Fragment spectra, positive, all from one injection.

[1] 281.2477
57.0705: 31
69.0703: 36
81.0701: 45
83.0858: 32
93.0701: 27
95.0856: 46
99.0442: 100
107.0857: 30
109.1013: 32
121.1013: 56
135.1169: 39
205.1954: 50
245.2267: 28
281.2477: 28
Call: Ion formula C18H33O2+; adduct and structure open. Elutes at 11.3 min.
Peaks: 57.0705 = C4H9+ | 69.0703 = C5H9+ | 81.0701 = C6H9+ | 83.0858 = C6H11+ | 93.0701 = C7H9+ | 95.0856 = C7H11+ | 99.0442 = C5H7O2+ | 107.0857 = C8H11+ | 109.1013 = C8H13+ | 135.1169 = C10H15+ | 205.1954 = C15H25+ loss of C3H8O2 | 245.2267 = C18H29+ loss of 2 H2O | 281.2477 = precursor
Ranked candidates for C18H32O2 [M+H]+: octadec-9-ene-2,5-dione, CCCCCCCCC=CCCCC(=O)CCC(C)=O, p=0.06 | something else, p=0.94

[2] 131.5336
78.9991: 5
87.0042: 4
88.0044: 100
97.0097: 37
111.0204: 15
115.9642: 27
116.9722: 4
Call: Unassigned. Elutes at 11.3 min.

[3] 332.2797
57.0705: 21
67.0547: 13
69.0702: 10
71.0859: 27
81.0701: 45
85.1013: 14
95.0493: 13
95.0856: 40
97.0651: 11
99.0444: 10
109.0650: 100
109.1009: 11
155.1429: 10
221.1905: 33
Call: C18H38NO4+; most likely C18H34O4 as [M+NH4]+. No structure assigned. Elutes at 11.3 min.
Peaks: 57.0705 = C4H9+ | 67.0547 = C5H7+ | 69.0702 = C5H9+ | 71.0859 = C5H11+ | 81.0701 = C6H9+ | 85.1013 = C6H13+ | 95.0493 = C6H7O+ | 95.0856 = C7H11+ | 97.0651 = C6H9O+ | 99.0444 = C5H7O2+ | 109.0650 = C7H9O+ | 109.1009 = C8H13+ | 155.1429 = C10H19O+ | 221.1905 = C15H25O+

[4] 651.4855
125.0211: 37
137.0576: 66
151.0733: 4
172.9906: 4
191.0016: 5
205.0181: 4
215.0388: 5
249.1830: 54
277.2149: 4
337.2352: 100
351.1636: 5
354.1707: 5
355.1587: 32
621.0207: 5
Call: Unassigned. Elutes at 11.4 min.

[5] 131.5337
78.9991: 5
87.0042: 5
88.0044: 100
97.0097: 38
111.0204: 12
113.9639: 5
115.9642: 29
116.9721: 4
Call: Unknown. Elutes at 11.4 min.

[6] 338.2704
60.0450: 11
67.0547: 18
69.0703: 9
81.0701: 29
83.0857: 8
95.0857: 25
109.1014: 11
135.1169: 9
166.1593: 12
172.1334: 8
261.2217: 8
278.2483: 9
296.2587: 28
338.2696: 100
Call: Ion formula C20H36NO3+; adduct and structure open. Elutes at 11.4 min.
Peaks: 60.0450 = C2H6NO+ | 67.0547 = C5H7+ | 69.0703 = C5H9+ | 81.0701 = C6H9+ | 83.0857 = C6H11+ | 95.0857 = C7H11+ | 109.1014 = C8H13+ | 135.1169 = C10H15+ | 166.1593 = C11H20N+ | 172.1334 = C9H18NO2+ | 261.2217 = C18H29O+ loss of C2H7NO2 | 278.2483 = C18H32NO+ loss of C2H4O2 | 296.2587 = C18H34NO2+ loss of C2H2O | 338.2696 = precursor

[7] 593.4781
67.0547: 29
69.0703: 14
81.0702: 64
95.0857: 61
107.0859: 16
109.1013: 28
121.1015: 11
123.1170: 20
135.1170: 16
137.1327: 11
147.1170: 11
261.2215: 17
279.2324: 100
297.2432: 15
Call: Ion formula C36H65O6+; adduct and structure open. Elutes at 11.4 min.
Peaks: 67.0547 = C5H7+ | 69.0703 = C5H9+ | 81.0702 = C6H9+ | 95.0857 = C7H11+ | 107.0859 = C8H11+ | 109.1013 = C8H13+ | 123.1170 = C9H15+ | 135.1170 = C10H15+ | 137.1327 = C10H17+ | 147.1170 = C11H15+ | 261.2215 = C18H29O+ | 279.2324 = C18H31O2+ | 297.2432 = C18H33O3+

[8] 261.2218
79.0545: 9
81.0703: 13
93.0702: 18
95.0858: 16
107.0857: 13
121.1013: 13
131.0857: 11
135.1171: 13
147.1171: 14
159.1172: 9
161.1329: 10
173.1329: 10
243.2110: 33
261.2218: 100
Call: Ion formula C18H29O+; adduct and structure open. Elutes at 11.4 min.
Peaks: 79.0545 = C6H7+ | 81.0703 = C6H9+ | 93.0702 = C7H9+ | 95.0858 = C7H11+ | 107.0857 = C8H11+ | 131.0857 = C10H11+ | 135.1171 = C10H15+ | 147.1171 = C11H15+ | 159.1172 = C12H15+ | 161.1329 = C12H17+ | 173.1329 = C13H17+ loss of C5H12O | 243.2110 = C18H27+ loss of H2O | 261.2218 = precursor

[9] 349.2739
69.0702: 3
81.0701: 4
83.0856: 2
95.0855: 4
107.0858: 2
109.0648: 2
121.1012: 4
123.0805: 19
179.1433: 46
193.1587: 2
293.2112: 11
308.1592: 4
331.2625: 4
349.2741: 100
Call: Ion formula C22H37O3+; adduct and structure open. Elutes at 11.4 min.
Peaks: 69.0702 = C5H9+ | 81.0701 = C6H9+ | 83.0856 = C6H11+ | 95.0855 = C7H11+ | 107.0858 = C8H11+ | 109.0648 = C7H9O+ | 123.0805 = C8H11O+ | 179.1433 = C12H19O+ | 193.1587 = C13H21O+ | 293.2112 = C18H29O3+ loss of C4H8 | 331.2625 = C22H35O2+ loss of H2O | 349.2741 = precursor

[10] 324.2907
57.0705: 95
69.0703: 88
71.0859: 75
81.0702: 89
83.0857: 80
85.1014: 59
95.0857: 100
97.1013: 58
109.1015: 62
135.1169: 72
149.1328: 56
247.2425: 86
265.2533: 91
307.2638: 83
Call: [M+H]+ of NAE 18:2, C20H37NO2 (rule-based lipid annotation). Elutes at 11.4 min.
Peaks: 57.0705 = C4H9+ | 69.0703 = C5H9+ | 71.0859 = C5H11+ | 81.0702 = C6H9+ | 83.0857 = C6H11+ | 85.1014 = C6H13+ | 95.0857 = C7H11+ | 97.1013 = C7H13+ | 109.1015 = C8H13+ | 135.1169 = C10H15+ | 149.1328 = C11H17+ | 247.2425 = C18H31+ loss of C2H7NO2 | 265.2533 = C18H33O+ loss of C2H5NO | 307.2638 = C20H35O2+ loss of NH3

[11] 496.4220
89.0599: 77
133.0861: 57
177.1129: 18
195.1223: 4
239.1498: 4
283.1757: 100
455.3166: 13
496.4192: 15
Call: C26H58NO7+; most likely C26H54O7 as [M+NH4]+. No structure assigned. Elutes at 11.4 min.
Peaks: 283.1757 = C12H27O7+ | 496.4192 = precursor
Ranked candidates for C26H54O7 [M+NH4]+: 3,6,9,12,15,18-Hexaoxadotriacontan-1-ol, CCCCCCCCCCCCCCOCCOCCOCCOCCOCCOCCO, p=0.30 | CCCCCCCCCCCCC(C)OCCOCCOCCOCCOCCOCCO (in silico), p=0.07 | something else, p=0.63

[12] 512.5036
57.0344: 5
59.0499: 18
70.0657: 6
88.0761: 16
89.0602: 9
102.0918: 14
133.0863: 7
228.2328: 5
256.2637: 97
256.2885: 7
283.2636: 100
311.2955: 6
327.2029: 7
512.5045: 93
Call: Ion formula C32H66NO3+; adduct and structure open. Elutes at 11.5 min.
Peaks: 57.0344 = C3H5O+ | 59.0499 = C3H7O+ | 70.0657 = C4H8N+ | 88.0761 = C4H10NO+ | 102.0918 = C5H12NO+ | 228.2328 = C14H30NO+ | 256.2637 = C16H34NO+ | 283.2636 = C18H35O2+ | 311.2955 = C20H39O2+ | 512.5045 = precursor

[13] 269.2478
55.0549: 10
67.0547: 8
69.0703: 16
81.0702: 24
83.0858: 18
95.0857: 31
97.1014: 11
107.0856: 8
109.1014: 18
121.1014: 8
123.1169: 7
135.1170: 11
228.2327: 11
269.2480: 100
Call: Ion formula C17H33O2+; adduct and structure open. Elutes at 11.5 min.
Peaks: 55.0549 = C4H7+ | 67.0547 = C5H7+ | 69.0703 = C5H9+ | 81.0702 = C6H9+ | 83.0858 = C6H11+ | 95.0857 = C7H11+ | 97.1014 = C7H13+ | 107.0856 = C8H11+ | 109.1014 = C8H13+ | 123.1169 = C9H15+ | 135.1170 = C10H15+ | 269.2480 = precursor

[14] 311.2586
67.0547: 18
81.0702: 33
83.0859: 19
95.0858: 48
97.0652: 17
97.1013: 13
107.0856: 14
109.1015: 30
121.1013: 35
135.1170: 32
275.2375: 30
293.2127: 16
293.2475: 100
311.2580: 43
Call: Ion formula C19H35O3+; adduct and structure open. Elutes at 11.5 min.
Peaks: 67.0547 = C5H7+ | 81.0702 = C6H9+ | 83.0859 = C6H11+ | 95.0858 = C7H11+ | 97.0652 = C6H9O+ | 97.1013 = C7H13+ | 107.0856 = C8H11+ | 109.1015 = C8H13+ | 135.1170 = C10H15+ | 275.2375 = C19H31O+ loss of 2 H2O | 293.2475 = C19H33O2+ loss of H2O | 311.2580 = precursor

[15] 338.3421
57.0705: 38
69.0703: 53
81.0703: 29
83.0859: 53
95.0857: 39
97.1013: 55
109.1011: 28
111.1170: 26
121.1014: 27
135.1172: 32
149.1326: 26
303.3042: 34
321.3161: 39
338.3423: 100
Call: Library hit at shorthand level: FA 22:1 amide | C22H43NO | [M+H]+. Elutes at 11.5 min.
Peaks: 57.0705 = C4H9+ | 69.0703 = C5H9+ | 81.0703 = C6H9+ | 83.0859 = C6H11+ | 95.0857 = C7H11+ | 97.1013 = C7H13+ | 109.1011 = C8H13+ | 111.1170 = C8H15+ | 135.1172 = C10H15+ | 149.1326 = C11H17+ | 303.3042 = C22H39+ loss of H2O + NH3 | 321.3161 = C22H41O+ loss of NH3 | 338.3423 = precursor

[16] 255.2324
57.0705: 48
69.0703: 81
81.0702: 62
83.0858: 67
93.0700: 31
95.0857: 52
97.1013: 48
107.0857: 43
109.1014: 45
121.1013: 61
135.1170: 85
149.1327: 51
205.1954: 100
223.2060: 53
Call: C16H31O2+; most likely C16H30O2 as [M+H]+. No structure assigned. Likely class: Fatty Acyls. Elutes at 11.5 min.
Peaks: 57.0705 = C4H9+ | 69.0703 = C5H9+ | 81.0702 = C6H9+ | 83.0858 = C6H11+ | 93.0700 = C7H9+ | 95.0857 = C7H11+ | 97.1013 = C7H13+ | 107.0857 = C8H11+ | 109.1014 = C8H13+ | 135.1170 = C10H15+ | 205.1954 = C15H25+ loss of CH6O2 | 223.2060 = C15H27O+ loss of CH4O
Ranked candidates for C16H32O3 [M+H-H2O]+: methyl 10-hydroxypentadecanoate, CCCCCC(O)CCCCCCCCC(=O)OC, p=0.06 | methyl 8-hydroxypentadecanoate, CCCCCCCC(O)CCCCCCC(=O)OC, p=0.05 | methyl 7-hydroxypentadecanoate, CCCCCCCCC(O)CCCCCC(=O)OC, p=0.05 | methyl 9-hydroxypentadecanoate, CCCCCCC(O)CCCCCCCC(=O)OC, p=0.05 | something else, p=0.79

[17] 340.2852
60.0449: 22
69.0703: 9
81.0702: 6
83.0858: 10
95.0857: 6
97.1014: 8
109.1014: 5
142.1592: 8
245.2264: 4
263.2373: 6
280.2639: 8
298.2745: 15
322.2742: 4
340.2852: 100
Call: C20H38NO3+; most likely C20H37NO3 as [M+H]+. No structure assigned. Elutes at 11.6 min.
Peaks: 60.0449 = C2H6NO+ | 69.0703 = C5H9+ | 81.0702 = C6H9+ | 83.0858 = C6H11+ | 95.0857 = C7H11+ | 97.1014 = C7H13+ | 109.1014 = C8H13+ | 142.1592 = C9H20N+ | 245.2264 = C18H29+ loss of C2H9NO3 | 263.2373 = C18H31O+ loss of C2H7NO2 | 280.2639 = C18H34NO+ loss of C2H4O2 | 298.2745 = C18H36NO2+ loss of C2H2O | 322.2742 = C20H36NO2+ loss of H2O | 340.2852 = precursor

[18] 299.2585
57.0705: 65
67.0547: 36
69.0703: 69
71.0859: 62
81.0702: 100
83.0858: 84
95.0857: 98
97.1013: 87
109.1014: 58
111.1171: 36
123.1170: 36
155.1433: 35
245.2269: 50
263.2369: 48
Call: Ion formula C18H35O3+; adduct and structure open. Elutes at 11.6 min.
Peaks: 57.0705 = C4H9+ | 67.0547 = C5H7+ | 69.0703 = C5H9+ | 71.0859 = C5H11+ | 81.0702 = C6H9+ | 83.0858 = C6H11+ | 95.0857 = C7H11+ | 97.1013 = C7H13+ | 109.1014 = C8H13+ | 111.1171 = C8H15+ | 123.1170 = C9H15+ | 155.1433 = C10H19O+ | 245.2269 = C18H29+ loss of 3 H2O | 263.2369 = C18H31O+ loss of 2 H2O

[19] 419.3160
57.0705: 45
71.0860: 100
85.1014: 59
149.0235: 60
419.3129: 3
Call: Level 4: C26H42O4 | [M+H]+. Elutes at 11.6 min.
Peaks: 57.0705 = C4H9+ | 71.0860 = C5H11+ | 85.1014 = C6H13+ | 149.0235 = C8H5O3+ | 419.3129 = precursor

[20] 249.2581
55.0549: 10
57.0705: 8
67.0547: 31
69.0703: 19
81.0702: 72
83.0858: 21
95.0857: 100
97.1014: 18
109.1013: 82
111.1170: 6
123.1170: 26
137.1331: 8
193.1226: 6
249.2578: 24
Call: Ion formula C18H33+; adduct and structure open. Elutes at 11.6 min.
Peaks: 55.0549 = C4H7+ | 57.0705 = C4H9+ | 67.0547 = C5H7+ | 69.0703 = C5H9+ | 81.0702 = C6H9+ | 83.0858 = C6H11+ | 95.0857 = C7H11+ | 97.1014 = C7H13+ | 109.1013 = C8H13+ | 111.1170 = C8H15+ | 123.1170 = C9H15+ | 137.1331 = C10H17+ | 249.2578 = precursor

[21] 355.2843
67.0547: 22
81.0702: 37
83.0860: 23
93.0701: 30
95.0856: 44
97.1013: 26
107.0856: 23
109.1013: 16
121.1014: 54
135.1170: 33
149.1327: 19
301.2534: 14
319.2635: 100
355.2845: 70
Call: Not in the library, but it fragments like Nephrosteranic acid (CCCCCCCCCCCC1OC(=O)C(C)C1C(=O)O) offset by +56.0626 = +C4H8. That gives C21H38O4 ([M+H]+). Likely change: C4H8 more (longer chain). Treat the relationship as a lead only. Elutes at 11.6 min.
Peaks: 67.0547 = C5H7+ | 81.0702 = C6H9+ | 83.0860 = C6H11+ | 93.0701 = C7H9+ | 95.0856 = C7H11+ | 97.1013 = C7H13+ | 107.0856 = C8H11+ | 109.1013 = C8H13+ | 135.1170 = C10H15+ | 149.1327 = C11H17+ | 319.2635 = C21H35O2+ loss of 2 H2O | 355.2845 = precursor

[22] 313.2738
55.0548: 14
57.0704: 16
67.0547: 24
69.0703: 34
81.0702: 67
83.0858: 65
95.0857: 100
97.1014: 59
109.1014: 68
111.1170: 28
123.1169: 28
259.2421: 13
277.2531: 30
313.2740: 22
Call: Ion formula C19H37O3+; adduct and structure open. Elutes at 11.6 min.
Peaks: 55.0548 = C4H7+ | 57.0704 = C4H9+ | 67.0547 = C5H7+ | 69.0703 = C5H9+ | 81.0702 = C6H9+ | 83.0858 = C6H11+ | 95.0857 = C7H11+ | 97.1014 = C7H13+ | 109.1014 = C8H13+ | 111.1170 = C8H15+ | 123.1169 = C9H15+ | 259.2421 = C19H31+ loss of 3 H2O | 277.2531 = C19H33O+ loss of 2 H2O | 313.2740 = precursor

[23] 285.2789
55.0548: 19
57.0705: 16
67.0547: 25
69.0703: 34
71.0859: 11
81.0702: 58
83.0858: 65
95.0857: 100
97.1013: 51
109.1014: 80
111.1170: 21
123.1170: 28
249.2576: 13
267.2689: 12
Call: Ion formula C18H37O2+; adduct and structure open. Likely class: Fatty Acyls. Elutes at 11.6 min.
Peaks: 55.0548 = C4H7+ | 57.0705 = C4H9+ | 67.0547 = C5H7+ | 69.0703 = C5H9+ | 71.0859 = C5H11+ | 81.0702 = C6H9+ | 83.0858 = C6H11+ | 95.0857 = C7H11+ | 97.1013 = C7H13+ | 109.1014 = C8H13+ | 111.1170 = C8H15+ | 123.1170 = C9H15+ | 249.2576 = C18H33+ loss of 2 H2O | 267.2689 = C18H35O+ loss of H2O

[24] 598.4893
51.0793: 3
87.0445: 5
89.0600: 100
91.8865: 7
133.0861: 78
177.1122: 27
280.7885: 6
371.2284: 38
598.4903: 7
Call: C31H68NO9+; most likely C31H64O9 as [M+NH4]+. No structure assigned. Elutes at 11.6 min.
Peaks: 87.0445 = C4H7O2+ | 371.2284 = C16H35O9+ | 598.4903 = precursor
Ranked candidates for C31H64O9 [M+NH4]+: CCCCCCCCCCCCCCCOCCOCCOCCOCCOCCOCCOCCOCCO, p=0.26 | CCCCCCCCCCCCCC(C)OCCOCCOCCOCCOCCOCCOCCOCCO (in silico), p=0.05 | CC(C)CCCC(C)CCCC(C)CCOCCOCCOCCOCCOCCOCCOCCOCCO, p=0.04 | something else, p=0.65

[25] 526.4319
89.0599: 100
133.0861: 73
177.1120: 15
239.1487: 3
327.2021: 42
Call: C27H60NO8+; most likely C27H56O8 as [M+NH4]+. No structure assigned. Likely class: Organooxygen compounds. Elutes at 11.6 min.
Peaks: 327.2021 = C14H31O8+
Ranked candidates for C27H56O8 [M+NH4]+: CCCCCCCCCCCCCOCCOCCOCCOCCOCCOCCOCCO, p=0.19 | CCCCCCCCCCCC(C)OCCOCCOCCOCCOCCOCCOCCO (in silico), p=0.10 | something else, p=0.71

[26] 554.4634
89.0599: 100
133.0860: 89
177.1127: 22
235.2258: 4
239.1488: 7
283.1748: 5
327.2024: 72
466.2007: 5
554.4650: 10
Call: C29H64NO8+; most likely C29H60O8 as [M+NH4]+. No structure assigned. Elutes at 11.6 min.
Peaks: 239.1488 = C10H23O6+ | 283.1748 = C12H27O7+ | 327.2024 = C14H31O8+ | 554.4650 = precursor
Ranked candidates for C29H60O8 [M+NH4]+: CCCCCCCCCCCCCCCOCCOCCOCCOCCOCCOCCOCCO, p=0.24 | CCCCCCCCCCCCCC(C)OCCOCCOCCOCCOCCOCCOCCO (in silico), p=0.06 | something else, p=0.70

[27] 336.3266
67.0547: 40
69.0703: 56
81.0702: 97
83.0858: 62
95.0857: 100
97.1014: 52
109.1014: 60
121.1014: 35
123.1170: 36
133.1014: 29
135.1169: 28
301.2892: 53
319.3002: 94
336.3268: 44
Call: Ion formula C22H42NO+; adduct and structure open. Elutes at 11.7 min.
Peaks: 67.0547 = C5H7+ | 69.0703 = C5H9+ | 81.0702 = C6H9+ | 83.0858 = C6H11+ | 95.0857 = C7H11+ | 97.1014 = C7H13+ | 109.1014 = C8H13+ | 123.1170 = C9H15+ | 133.1014 = C10H13+ | 135.1169 = C10H15+ | 301.2892 = C22H37+ loss of H2O + NH3 | 319.3002 = C22H39O+ loss of NH3 | 336.3268 = precursor

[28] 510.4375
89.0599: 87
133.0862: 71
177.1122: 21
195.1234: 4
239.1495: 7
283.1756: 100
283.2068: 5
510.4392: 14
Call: C27H60NO7+; most likely C27H56O7 as [M+NH4]+. No structure assigned. Elutes at 11.7 min.
Peaks: 239.1495 = C10H23O6+ | 283.1756 = C12H27O7+ | 510.4392 = precursor
Ranked candidates for C27H56O7 [M+NH4]+: CCCCCCCCCCCCCCCOCCOCCOCCOCCOCCOCCO, p=0.36 | CCCCCCCCCCCCCC(C)OCCOCCOCCOCCOCCOCCO (in silico), p=0.07 | something else, p=0.57

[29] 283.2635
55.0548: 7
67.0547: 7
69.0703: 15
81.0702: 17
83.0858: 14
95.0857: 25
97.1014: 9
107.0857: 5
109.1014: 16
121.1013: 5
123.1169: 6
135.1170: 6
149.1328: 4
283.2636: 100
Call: C18H35O2+; most likely C18H34O2 as [M+H]+. No structure assigned. Elutes at 11.7 min.
Peaks: 55.0548 = C4H7+ | 67.0547 = C5H7+ | 69.0703 = C5H9+ | 81.0702 = C6H9+ | 83.0858 = C6H11+ | 95.0857 = C7H11+ | 97.1014 = C7H13+ | 107.0857 = C8H11+ | 109.1014 = C8H13+ | 123.1169 = C9H15+ | 135.1170 = C10H15+ | 149.1328 = C11H17+ | 283.2636 = precursor

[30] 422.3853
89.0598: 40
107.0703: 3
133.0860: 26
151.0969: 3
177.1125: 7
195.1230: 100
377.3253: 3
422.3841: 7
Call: C23H52NO5+; most likely C23H48O5 as [M+NH4]+. No structure assigned. Elutes at 11.7 min.
Peaks: 195.1230 = C8H19O5+ | 422.3841 = precursor
Ranked candidates for C23H48O5 [M+NH4]+: 2-[2-[2-(2-pentadecoxyethoxy)ethoxy]ethoxy]ethanol, CCCCCCCCCCCCCCCOCCOCCOCCOCCO, p=0.48 | something else, p=0.52

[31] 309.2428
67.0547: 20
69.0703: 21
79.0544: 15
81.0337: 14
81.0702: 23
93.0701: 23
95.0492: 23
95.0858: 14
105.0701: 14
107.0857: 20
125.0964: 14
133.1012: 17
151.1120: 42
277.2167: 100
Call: Ion formula C19H33O3+; adduct and structure open. Likely class: Fatty Acyls. Elutes at 11.7 min.
Peaks: 67.0547 = C5H7+ | 69.0703 = C5H9+ | 79.0544 = C6H7+ | 81.0337 = C5H5O+ | 81.0702 = C6H9+ | 93.0701 = C7H9+ | 95.0492 = C6H7O+ | 95.0858 = C7H11+ | 105.0701 = C8H9+ | 107.0857 = C8H11+ | 125.0964 = C8H13O+ | 133.1012 = C10H13+ | 151.1120 = C10H15O+ | 277.2167 = C18H29O2+ loss of CH4O

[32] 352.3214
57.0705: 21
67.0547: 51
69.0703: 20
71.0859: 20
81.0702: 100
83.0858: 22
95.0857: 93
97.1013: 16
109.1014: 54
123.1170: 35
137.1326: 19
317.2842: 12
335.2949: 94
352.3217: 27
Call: Ion formula C22H42NO2+; adduct and structure open. Elutes at 11.7 min.
Peaks: 57.0705 = C4H9+ | 67.0547 = C5H7+ | 69.0703 = C5H9+ | 71.0859 = C5H11+ | 81.0702 = C6H9+ | 83.0858 = C6H11+ | 95.0857 = C7H11+ | 97.1013 = C7H13+ | 109.1014 = C8H13+ | 123.1170 = C9H15+ | 137.1326 = C10H17+ | 317.2842 = C22H37O+ loss of H2O + NH3 | 335.2949 = C22H39O2+ loss of NH3 | 352.3217 = precursor

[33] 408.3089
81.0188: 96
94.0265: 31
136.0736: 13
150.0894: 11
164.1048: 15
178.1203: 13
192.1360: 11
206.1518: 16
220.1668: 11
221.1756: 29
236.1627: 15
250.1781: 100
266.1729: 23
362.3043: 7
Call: No annotation. Elutes at 12.0 min.

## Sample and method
MS platform: Q Exactive
Study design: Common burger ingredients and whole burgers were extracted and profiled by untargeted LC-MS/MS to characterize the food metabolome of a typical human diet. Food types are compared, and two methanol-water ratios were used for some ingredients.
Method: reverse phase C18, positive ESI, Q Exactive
Material: Tomato
Extract: methanol-water 1:1
Dataset: Burger ingredients common human diet
